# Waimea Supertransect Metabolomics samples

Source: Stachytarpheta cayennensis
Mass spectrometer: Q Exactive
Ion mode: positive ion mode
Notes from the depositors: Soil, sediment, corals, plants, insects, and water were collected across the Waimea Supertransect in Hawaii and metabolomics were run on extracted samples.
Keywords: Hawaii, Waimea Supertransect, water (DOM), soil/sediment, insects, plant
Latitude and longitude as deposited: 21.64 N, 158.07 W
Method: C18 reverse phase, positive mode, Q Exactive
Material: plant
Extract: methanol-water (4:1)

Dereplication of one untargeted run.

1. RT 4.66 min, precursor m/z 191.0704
strong (>30%): 159.0442 [C10H7O2+ (CH4O lost)] 191.0703 [C11H11O3+ precursor]
medium (5-30%): 103.0548 [C8H7+ (C3H4O3 lost)] 119.0858 [C9H11+ (C2O3 lost)] 131.0492 [C9H7O+ (C2H4O2 lost)]
weak (<5%): 79.0547 95.0497 132.0573 135.0803 149.0599
What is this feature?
The ion is C11H11O3+. Confidence 1.00.

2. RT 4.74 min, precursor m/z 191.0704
strong (>30%): 159.0441 [C10H7O2+ (CH4O lost)] 191.0703 [C11H11O3+ precursor]
medium (5-30%): 119.0855 [C9H11+ (C2O3 lost)] 131.0493 [C9H7O+ (C2H4O2 lost)]
weak (<5%): 95.0496 103.0547 [C8H7+ (C3H4O3 lost)] 117.0703 132.0571 135.0804 149.0596
Best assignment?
The ion is C11H11O3+. Confidence 1.00.

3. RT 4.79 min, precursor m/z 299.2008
strong (>30%): 95.0859 [C7H11+] 117.0701 [C9H9+] 129.0701 [C10H9+] 143.0856 [C11H11+] 171.1167 [C13H15+] 299.2006 [C20H27O2+ precursor]
medium (5-30%): 91.0547 [C7H7+] 93.0702 [C7H9+] 131.0857 [C10H11+] 157.1013 [C12H13+]
Which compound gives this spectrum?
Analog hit: FA 20:5;O | [M+H-H2O]+ | delta -2.0157 | -H2. Ion formula C20H27O2+. The formula is firmer than the structure.

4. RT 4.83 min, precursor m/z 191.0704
strong (>30%): 159.0441 [C10H7O2+ (CH4O lost)] 191.0703 [C11H11O3+ precursor]
medium (5-30%): 103.0546 [C8H7+ (C3H4O3 lost)] 119.0861 [C9H11+ (C2O3 lost)] 131.0493 [C9H7O+ (C2H4O2 lost)]
weak (<5%): 91.0547 95.0499 [C6H7O+ (C5H4O2 lost)] 131.0855 135.0804 140.0297
Best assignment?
The ion is C11H11O3+. Confidence 1.00.

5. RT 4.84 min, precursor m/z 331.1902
strong (>30%): 93.0704 [C7H9+] 159.0802 [C11H11O+]
medium (5-30%): 91.0546 [C7H7+] 95.0861 [C7H11+] 105.0704 [C8H9+] 107.0494 [C7H7O+] 111.0810 [C7H11O+] 131.0858 [C10H11+] 155.0858 [C12H11+] 331.1890 [C20H27O4+ precursor]
Best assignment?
The ion is C20H27O4+. Confidence 1.00.

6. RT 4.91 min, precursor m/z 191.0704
strong (>30%): 159.0441 [C10H7O2+ (CH4O lost)] 191.0703 [C11H11O3+ precursor]
medium (5-30%): 103.0548 [C8H7+ (C3H4O3 lost)] 119.0856 [C9H11+ (C2O3 lost)] 131.0493 [C9H7O+ (C2H4O2 lost)]
weak (<5%): 95.0496 [C6H7O+ (C5H4O2 lost)] 108.9046 132.0570 135.0806 149.0597
Identity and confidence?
The ion is C11H11O3+. Confidence 1.00.

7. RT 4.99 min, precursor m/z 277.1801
strong (>30%): 235.1694 [C15H23O2+ (C2H2O lost)] 277.1799 [C17H25O3+ precursor]
medium (5-30%): 179.1068 [C11H15O2+ (C6H10O lost)] 212.9457
weak (<5%): 84.9603 137.0601 161.0951 219.1383 230.1691 230.9569
Identity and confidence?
The ion is C17H25O3+. Confidence 0.99.

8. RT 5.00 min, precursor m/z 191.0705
strong (>30%): 159.0442 [C10H7O2+ (CH4O lost)] 191.0704 [C11H11O3+ precursor]
medium (5-30%): 119.0859 [C9H11+ (C2O3 lost)] 131.0494 [C9H7O+ (C2H4O2 lost)]
weak (<5%): 79.0551 [C6H7+] 91.0547 95.0494 [C6H7O+ (C5H4O2 lost)] 103.0547 [C8H7+ (C3H4O3 lost)] 108.9044 132.0570
Identity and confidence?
The ion is C11H11O3+. Confidence 1.00.

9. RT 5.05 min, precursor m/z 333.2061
strong (>30%): 79.0548 [C6H7+] 91.0547 [C7H7+] 93.0705 [C7H9+] 95.0496 [C6H7O+] 95.0860 [C7H11+] 113.0600 [C6H9O2+] 117.0701 [C9H9+] 119.0857 [C9H11+] 131.0856 [C10H11+] 159.0803 [C11H11O+]
What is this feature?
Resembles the [M+H]+ spectrum of 4-Androsten-11beta-ol-3,17-dione (CC12CC(O)C3C(CC=C4CC(=O)CCC43C)C1CCC2=O, m/z 303.1955); the precursor differs by +CH2O. That gives C20H28O4 ([M+H]+). The formula is firmer than the structure.

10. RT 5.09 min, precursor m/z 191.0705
strong (>30%): 159.0441 [C10H7O2+ (CH4O lost)] 191.0703 [C11H11O3+ precursor]
medium (5-30%): 119.0857 [C9H11+ (C2O3 lost)] 131.0493 [C9H7O+ (C2H4O2 lost)]
weak (<5%): 79.0548 [C6H7+] 91.0547 95.0495 103.0546 132.0574 149.0599
What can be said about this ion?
The ion is C11H11O3+. Confidence 1.00.

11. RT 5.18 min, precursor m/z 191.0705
strong (>30%): 159.0441 [C10H7O2+ (CH4O lost)] 191.0703 [C11H11O3+ precursor]
medium (5-30%): 119.0859 [C9H11+ (C2O3 lost)] 131.0493 [C9H7O+ (C2H4O2 lost)]
weak (<5%): 91.0546 [C7H7+] 95.0496 [C6H7O+ (C5H4O2 lost)] 103.0546 [C8H7+ (C3H4O3 lost)] 108.9049 132.0573 135.0803 [C9H11O+ (C2O2 lost)]
Which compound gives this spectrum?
The ion is C11H11O3+. Confidence 1.00.

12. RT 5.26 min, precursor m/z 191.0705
strong (>30%): 159.0442 [C10H7O2+ (CH4O lost)] 191.0704 [C11H11O3+ precursor]
medium (5-30%): 95.0497 [C6H7O+ (C5H4O2 lost)] 119.0858 [C9H11+ (C2O3 lost)] 131.0494 [C9H7O+ (C2H4O2 lost)]
weak (<5%): 79.0547 91.0546 103.0545 108.9047 135.0804
What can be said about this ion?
The ion is C11H11O3+. Confidence 1.00.

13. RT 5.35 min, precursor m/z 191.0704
strong (>30%): 159.0441 [C10H7O2+ (CH4O lost)] 191.0702 [C11H11O3+ precursor]
medium (5-30%): 119.0857 [C9H11+ (C2O3 lost)] 131.0493 [C9H7O+ (C2H4O2 lost)]
weak (<5%): 79.0547 [C6H7+] 95.0496 103.0545 [C8H7+ (C3H4O3 lost)] 113.9638 117.0702 132.0569
What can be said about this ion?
The ion is C11H11O3+. Confidence 1.00.

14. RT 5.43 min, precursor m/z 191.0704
strong (>30%): 159.0442 [C10H7O2+ (CH4O lost)] 191.0704 [C11H11O3+ precursor]
medium (5-30%): 103.0545 [C8H7+ (C3H4O3 lost)] 119.0858 [C9H11+ (C2O3 lost)] 131.0493 [C9H7O+ (C2H4O2 lost)]
weak (<5%): 79.0547 [C6H7+] 91.0548 95.0496 [C6H7O+ (C5H4O2 lost)] 108.9045 132.0573
Which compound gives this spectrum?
The ion is C11H11O3+. Confidence 1.00.

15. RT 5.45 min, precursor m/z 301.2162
strong (>30%): 301.2161 [C20H29O2+ precursor]
medium (5-30%): 117.0704 [C9H9+] 119.0853 [C9H11+] 125.0956 [C8H13O+] 129.0699 [C10H9+] 131.0856 [C10H11+] 149.0962 [C10H13O+] 189.1270 [C13H17O+] 255.2120 [C19H27+ (CH2O2 lost)] 283.2064 [C20H27O+ (H2O lost)]
Identity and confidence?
The ion is C20H29O2+. Confidence 1.00.

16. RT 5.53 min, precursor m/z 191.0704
strong (>30%): 159.0442 [C10H7O2+ (CH4O lost)] 191.0704 [C11H11O3+ precursor]
medium (5-30%): 119.0858 [C9H11+ (C2O3 lost)] 131.0495 [C9H7O+ (C2H4O2 lost)]
weak (<5%): 79.0549 91.0547 95.0495 103.0545 [C8H7+ (C3H4O3 lost)] 108.9044 132.0572
What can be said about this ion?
The ion is C11H11O3+. Confidence 1.00.

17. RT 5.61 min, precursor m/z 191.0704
strong (>30%): 159.0441 [C10H7O2+ (CH4O lost)] 191.0704 [C11H11O3+ precursor]
medium (5-30%): 119.0856 [C9H11+ (C2O3 lost)] 131.0493 [C9H7O+ (C2H4O2 lost)]
weak (<5%): 79.0549 [C6H7+] 95.0495 [C6H7O+ (C5H4O2 lost)] 103.0546 [C8H7+ (C3H4O3 lost)] 132.0573 135.0806 149.0603
Which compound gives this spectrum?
The ion is C11H11O3+. Confidence 1.00.

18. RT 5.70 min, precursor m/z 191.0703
strong (>30%): 159.0442 [C10H7O2+ (CH4O lost)] 191.0703 [C11H11O3+ precursor]
medium (5-30%): 103.0547 [C8H7+ (C3H4O3 lost)] 119.0857 [C9H11+ (C2O3 lost)] 131.0493 [C9H7O+ (C2H4O2 lost)]
weak (<5%): 79.0548 91.0546 108.9043 132.0573 135.0805 [C9H11O+ (C2O2 lost)]
Identity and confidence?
The ion is C11H11O3+. Confidence 1.00.

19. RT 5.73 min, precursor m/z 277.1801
strong (>30%): 137.0598 [C8H9O2+]
medium (5-30%): 79.0548 [C6H7+] 81.0706 [C6H9+] 93.0705 [C7H9+] 109.0650 [C7H9O+] 111.0444 [C6H7O2+] 121.1014 [C9H13+] 135.1168 [C10H15+] 147.1170 [C11H15+] 277.1841
Identity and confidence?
The ion is C17H25O3+. Confidence 1.00.

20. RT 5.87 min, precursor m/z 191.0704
strong (>30%): 159.0441 [C10H7O2+ (CH4O lost)] 191.0702 [C11H11O3+ precursor]
medium (5-30%): 119.0859 [C9H11+ (C2O3 lost)] 131.0491 [C9H7O+ (C2H4O2 lost)]
weak (<5%): 79.0548 103.0546 [C8H7+ (C3H4O3 lost)] 108.9043 132.0570 140.0299 149.0599
Identity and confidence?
The ion is C11H11O3+. Confidence 1.00.
